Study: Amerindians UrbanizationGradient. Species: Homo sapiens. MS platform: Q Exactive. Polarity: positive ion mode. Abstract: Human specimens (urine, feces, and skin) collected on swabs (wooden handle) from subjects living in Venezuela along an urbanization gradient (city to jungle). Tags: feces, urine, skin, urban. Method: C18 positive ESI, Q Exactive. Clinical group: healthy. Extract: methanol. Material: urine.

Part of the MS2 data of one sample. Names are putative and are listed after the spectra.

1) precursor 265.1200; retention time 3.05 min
83.0606 45 C4H7N2+ (loss of C9H10O4)
84.0446 206 C4H6NO+ (loss of C9H11NO3)
91.0543 173 C7H7+ benzyl/tropylium
129.0659 120 C5H9N2O2+ (loss of C8H8O2)
130.0500 999 C5H8NO3+ (*C(CCC(N)=O)C(=O)O)
136.0758 159 C8H10NO+ (*NC(=O)Cc1ccccc1)
147.0765 112 C5H11N2O3+ (*NC(CCC(N)=O)C(=O)O)
151.0755 133
2) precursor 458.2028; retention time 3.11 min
151.0756 999 C9H11O2+
229.1225 45 C15H17O2+
247.1330 362 C15H19O3+
265.1434 206 C15H21O4+ (loss of C6H11NO6)
3) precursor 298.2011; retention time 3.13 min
60.0813 75 C3H10N+
85.0286 999 C4H5O2+
109.1013 171 C8H13+ (loss of C8H15NO4)
137.0963 118 C9H13O+ (loss of C7H15NO3)
157.0498 56 C7H9O4+ (loss of C9H19N)
239.1281 204 C13H19O4+ (loss of C3H9N)
298.2010 414 precursor
4) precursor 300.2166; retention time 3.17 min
60.0813 109 C3H10N+
69.0703 111 C5H9+
85.0286 999 C4H5O2+
111.1169 112 C8H15+ (loss of C8H15NO4)
139.1119 151 C9H15O+ (loss of C7H15NO3)
241.1436 125 C13H21O4+ (loss of C3H9N)
300.2166 332 precursor
5) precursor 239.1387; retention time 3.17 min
67.0547 52 C5H7+ (loss of C7H12N2O3)
69.0703 70 C5H9+ (loss of C7H10N2O3)
81.0701 56 C6H9+ (loss of C6H10N2O3)
91.0544 39 C7H7+ (loss of C5H12N2O3)
93.0701 39 C7H9+ (loss of C5H10N2O3)
95.0856 83 C7H11+ (loss of C5H8N2O3)
105.0700 46 C8H9+ (loss of C4H10N2O3)
107.0858 41 C8H11+ (loss of C4H8N2O3)
109.1013 48 C8H13+ (loss of C4H6N2O3)
119.0855 74 C9H11+ (loss of C3H8N2O3)
123.0804 37 C8H11O+ (loss of C4H8N2O2)
124.0634 103 C6H8N2O+•
125.0711 915 C6H9N2O+ (loss of C6H10O2)
133.1015 53 C10H13+ (loss of C2H6N2O3)
137.0709 85 C7H9N2O+ (loss of C5H10O2)
139.0866 58 C7H11N2O+ (loss of C5H8O2)
161.1329 46
175.1483 57
179.0707 37 C10H11O3+ (loss of C2H8N2)
193.1020 53
193.1341 430 C11H17N2O+ (loss of CH2O2)
193.1587 43
194.0276 76
195.1495 593 C11H19N2O+ (loss of CO2)
203.1433 37
221.0814 38
221.1532 89
239.1396 999 precursor
6) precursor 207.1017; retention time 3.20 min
55.0184 64 C3H3O+ (loss of C9H12O2)
67.0547 53 C5H7+ (loss of C7H8O3)
81.0700 48 C6H9+ (loss of C6H6O3)
84.9599 585
91.0543 154 C7H7+ (loss of C5H8O3)
95.0493 85 C6H7O+ (loss of C6H8O2)
102.9704 135
105.0700 163 C8H9+ (loss of C4H6O3)
107.0492 113 C7H7O+ (loss of C5H8O2)
117.0700 64 C9H9+ (loss of C3H6O3)
119.0857 184 C9H11+ (loss of C3H4O3)
120.9810 64
125.0962 74 C8H13O+ (loss of C4H2O2)
125.9864 83
129.0700 100 C10H9+ (loss of C2H6O3)
131.0494 255 C9H7O+ (loss of C3H8O2)
133.0649 48 C9H9O+ (loss of C3H6O2)
133.1013 140 C10H13+ (loss of C2H2O3)
143.0858 149 C11H11+ (loss of CH2O2 + H2O)
143.9970 205
145.0651 56 C10H9O+ (loss of C2H6O2)
147.0806 999 C10H11O+ (loss of C2H4O2)
147.1171 86
161.0963 730 C11H13O+ (loss of CH2O2)
165.0912 48 C10H13O2+ (loss of C2H2O)
171.0807 95 C12H11O+ (loss of 2 H2O)
189.0912 695 C12H13O2+ (loss of H2O)
207.1004 464 precursor
7) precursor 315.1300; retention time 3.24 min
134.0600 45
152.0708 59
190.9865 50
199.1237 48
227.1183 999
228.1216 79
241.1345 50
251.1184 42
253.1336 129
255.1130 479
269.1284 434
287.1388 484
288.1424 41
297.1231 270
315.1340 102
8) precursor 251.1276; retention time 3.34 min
79.0545 53 C6H7+ (loss of C8H12O4)
81.0701 60 C6H9+ (loss of C8H10O4)
85.0286 999 C4H5O2+ (loss of C10H14O2)
93.0700 71 C7H9+ (loss of C7H10O4)
97.0649 47 C6H9O+ (loss of C8H10O3)
121.1013 93 C9H13+ (loss of C5H6O4)
137.0599 973 C8H9O2+ (loss of C6H10O2)
149.0962 43 C10H13O+ (loss of C4H6O3)
177.0547 42 C10H9O3+ (loss of C4H10O)
189.0911 141 C12H13O2+ (loss of C2H6O2)
191.1065 59 C12H15O2+ (loss of C2H4O2)
209.1174 74 C12H17O3+ (loss of C2H2O)
215.1071 163 C14H15O2+ (loss of 2 H2O)
233.1173 247 C14H17O3+ (loss of H2O)
251.1257 47 precursor

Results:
1 (265.1200): C13H16N2O4, seen as [M+H]+. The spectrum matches Phenylacetylglutamine, NC(=O)CCC(NC(=O)Cc1ccccc1)C(=O)O (MSI level 2).
2 (458.2028): Ion C21H32NO10+, likely [M+NH4]+ of C21H28O10; structure open.
Possible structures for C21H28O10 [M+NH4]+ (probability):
0.45 gamma-CEHC glucuronide, Cc1c(OC2OC(C(=O)O)C(O)C(O)C2O)cc2c(c1C)OC(C)(CCC(=O)O)CC2
0.55 none of these
3 (298.2011): Lipid: CAR 9:2 (C16H27NO4, [M+H]+).
4 (300.2166): acylcarnitine; CAR 9:1; C16H29NO4; [M+H]+.
5 (239.1387): Tentative composition C12H19N2O3+.
6 (207.1017): Ion formula C12H15O3+; adduct and structure open. May be an in-source fragment.
7 (315.1300): Unknown.
8 (251.1276): Ion formula C14H19O4+; adduct and structure open.
